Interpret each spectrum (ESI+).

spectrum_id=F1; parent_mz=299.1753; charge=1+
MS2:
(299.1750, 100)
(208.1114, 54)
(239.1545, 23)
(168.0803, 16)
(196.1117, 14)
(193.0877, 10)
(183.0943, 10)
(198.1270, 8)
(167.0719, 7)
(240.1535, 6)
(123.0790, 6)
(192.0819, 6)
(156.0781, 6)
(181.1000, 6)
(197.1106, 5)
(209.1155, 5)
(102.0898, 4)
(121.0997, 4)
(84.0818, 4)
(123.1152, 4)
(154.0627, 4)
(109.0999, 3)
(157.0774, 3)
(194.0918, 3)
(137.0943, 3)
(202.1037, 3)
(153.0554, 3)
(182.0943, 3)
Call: Tentative: Roquefortine A (C18H22N2O2, [M+H]+), CC(=O)OC1C(C)CN(C)C2Cc3c[nH]c4cccc(c34)C12, or a close isomer. Retention 2.8 min.
Assigned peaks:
  299.1750 C18H23N2O2+ precursor
  239.1545 C16H19N2+
  208.1114 C15H14N+
  198.1270 C14H16N+
  196.1117 C14H14N+
  168.0803 C12H10N+
  84.0818 C5H10N+

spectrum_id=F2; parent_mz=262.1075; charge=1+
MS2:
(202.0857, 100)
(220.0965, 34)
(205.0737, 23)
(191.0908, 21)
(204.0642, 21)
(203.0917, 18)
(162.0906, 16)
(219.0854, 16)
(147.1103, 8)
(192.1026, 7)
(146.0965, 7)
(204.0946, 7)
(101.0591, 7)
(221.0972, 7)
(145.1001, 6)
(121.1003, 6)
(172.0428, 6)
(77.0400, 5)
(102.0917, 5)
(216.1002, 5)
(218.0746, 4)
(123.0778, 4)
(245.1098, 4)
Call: Ion formula probably C14H16NO4+. Retention 2.9 min.
Assigned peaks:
  220.0965 C12H14NO3+
  216.1002 C13H14NO2+
  204.0642 C11H10NO3+
  202.0857 C12H12NO2+
  192.1026 C11H14NO2+
  162.0906 C10H12NO+
  146.0965 C10H12N+
  145.1001 C11H13+
  121.1003 C9H13+
  101.0591 C5H9O2+

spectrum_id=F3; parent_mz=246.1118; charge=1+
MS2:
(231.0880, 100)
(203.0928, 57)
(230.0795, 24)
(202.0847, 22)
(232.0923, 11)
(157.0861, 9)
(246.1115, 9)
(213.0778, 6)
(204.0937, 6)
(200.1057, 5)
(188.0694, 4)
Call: Composition C14H16NO3+; not identified further. Retention 2.5 min.
Assigned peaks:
  246.1115 C14H16NO3+ precursor
  230.0795 C13H12NO3+
  202.0847 C12H12NO2+
  200.1057 C13H14NO+
  188.0694 C11H10NO2+
  157.0861 C8H13O3+

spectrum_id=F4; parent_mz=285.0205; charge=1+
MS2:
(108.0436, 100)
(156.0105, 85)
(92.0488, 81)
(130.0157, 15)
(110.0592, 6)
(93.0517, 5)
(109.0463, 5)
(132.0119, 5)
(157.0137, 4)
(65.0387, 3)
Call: [M+H]+, C10H9ClN4O2S, Nc1ccc(S(=O)(=O)Nc2ccc(Cl)nn2)cc1, Sulfachloropyridazine [level 2]. Retention 2.8 min.
Assigned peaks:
  156.0105 C6H6NO2S+
  130.0157 C4H5ClN3+
  110.0592 C6H8NO+
  108.0436 C6H6NO+
  92.0488 C6H6N+
  65.0387 C5H5+

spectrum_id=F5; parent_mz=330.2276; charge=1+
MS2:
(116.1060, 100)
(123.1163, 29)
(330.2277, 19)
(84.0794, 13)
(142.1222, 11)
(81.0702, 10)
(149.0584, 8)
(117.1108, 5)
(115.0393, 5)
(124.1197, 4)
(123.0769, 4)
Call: Likely formula C17H31NO5 ([M+H]+, ion C17H32NO5+). Retention 2.6 min.
Assigned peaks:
  330.2277 C17H32NO5+ precursor
  149.0584 C9H9O2+
  142.1222 C8H16NO+
  123.1163 C9H15+
  116.1060 C6H14NO+
  115.0393 C5H7O3+
  84.0794 C5H10N+
  81.0702 C6H9+
Candidates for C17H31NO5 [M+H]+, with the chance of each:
  0.09 COCCN1C(C)(C)CC(OC(=O)CCCC(=O)O)CC1(C)C (in silico)
  0.06 COCCN1C(C)(C)CC(OC(=O)CCC(=O)OC)CC1(C)C (in silico)
  0.85 other

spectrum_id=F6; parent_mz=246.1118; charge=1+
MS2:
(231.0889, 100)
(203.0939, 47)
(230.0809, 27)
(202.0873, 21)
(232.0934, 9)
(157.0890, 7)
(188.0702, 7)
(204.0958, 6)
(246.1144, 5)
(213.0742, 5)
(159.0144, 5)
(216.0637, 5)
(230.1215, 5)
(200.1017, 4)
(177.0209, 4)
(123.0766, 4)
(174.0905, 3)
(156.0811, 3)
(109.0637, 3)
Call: Composition C14H16NO3+; not identified further. Retention 2.6 min.
Assigned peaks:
  246.1144 C14H16NO3+ precursor
  230.0809 C13H12NO3+
  216.0637 C12H10NO3+
  202.0873 C12H12NO2+
  188.0702 C11H10NO2+

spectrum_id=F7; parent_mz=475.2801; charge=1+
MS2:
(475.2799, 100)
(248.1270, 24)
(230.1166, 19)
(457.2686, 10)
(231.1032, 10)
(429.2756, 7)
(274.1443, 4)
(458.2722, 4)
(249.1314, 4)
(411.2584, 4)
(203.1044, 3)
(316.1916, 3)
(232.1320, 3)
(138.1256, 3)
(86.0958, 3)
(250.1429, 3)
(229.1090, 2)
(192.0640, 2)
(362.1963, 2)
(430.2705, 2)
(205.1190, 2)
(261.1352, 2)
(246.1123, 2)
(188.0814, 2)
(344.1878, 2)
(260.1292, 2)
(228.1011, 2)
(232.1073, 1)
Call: Ion formula probably C26H39N2O6+. Retention 3.5 min.
Assigned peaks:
  475.2799 C26H39N2O6+ precursor
  457.2686 C26H37N2O5+
  429.2756 C25H37N2O4+
  362.1963 C20H28NO5+
  316.1916 C19H26NO3+
  274.1443 C16H20NO3+
  260.1292 C15H18NO3+
  250.1429 C14H20NO3+
  248.1270 C14H18NO3+
  246.1123 C14H16NO3+
  232.1320 C14H18NO2+
  230.1166 C14H16NO2+
  228.1011 C14H14NO2+
  205.1190 C8H17N2O4+
  192.0640 C10H10NO3+
  86.0958 C5H12N+

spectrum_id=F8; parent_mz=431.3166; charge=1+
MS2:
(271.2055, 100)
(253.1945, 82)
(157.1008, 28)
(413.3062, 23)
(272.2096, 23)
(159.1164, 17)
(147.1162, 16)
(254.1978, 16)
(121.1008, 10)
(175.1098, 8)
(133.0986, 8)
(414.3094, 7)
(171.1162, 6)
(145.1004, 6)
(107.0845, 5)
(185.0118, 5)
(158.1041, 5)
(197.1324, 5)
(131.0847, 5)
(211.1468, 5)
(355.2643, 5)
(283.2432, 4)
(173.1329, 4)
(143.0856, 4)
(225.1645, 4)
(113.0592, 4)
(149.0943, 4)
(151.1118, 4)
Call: Likely formula C27H42O4 ([M+H]+, ion C27H43O4+). Retention 3.8 min.
Assigned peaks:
  413.3062 C27H41O3+
  355.2643 C24H35O2+
  283.2432 C21H31+
  271.2055 C19H27O+
  253.1945 C19H25+
  225.1645 C17H21+
  211.1468 C16H19+
  197.1324 C15H17+
  173.1329 C13H17+
  171.1162 C13H15+
  159.1164 C12H15+
  157.1008 C12H13+
  147.1162 C11H15+
  145.1004 C11H13+
  143.0856 C11H11+
  131.0847 C10H11+
  121.1008 C9H13+
  113.0592 C6H9O2+
  107.0845 C8H11+

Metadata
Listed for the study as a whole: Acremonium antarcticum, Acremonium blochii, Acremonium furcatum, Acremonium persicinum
Instrument: impact HD
Study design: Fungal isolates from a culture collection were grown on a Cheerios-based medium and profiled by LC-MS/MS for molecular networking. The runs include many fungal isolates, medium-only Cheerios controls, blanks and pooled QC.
Preparation in this study: Fungi grown on Cheerios-based medium, extracted, analysed by LC-MS/MS on a Bruker impact HD QTOF.
Sample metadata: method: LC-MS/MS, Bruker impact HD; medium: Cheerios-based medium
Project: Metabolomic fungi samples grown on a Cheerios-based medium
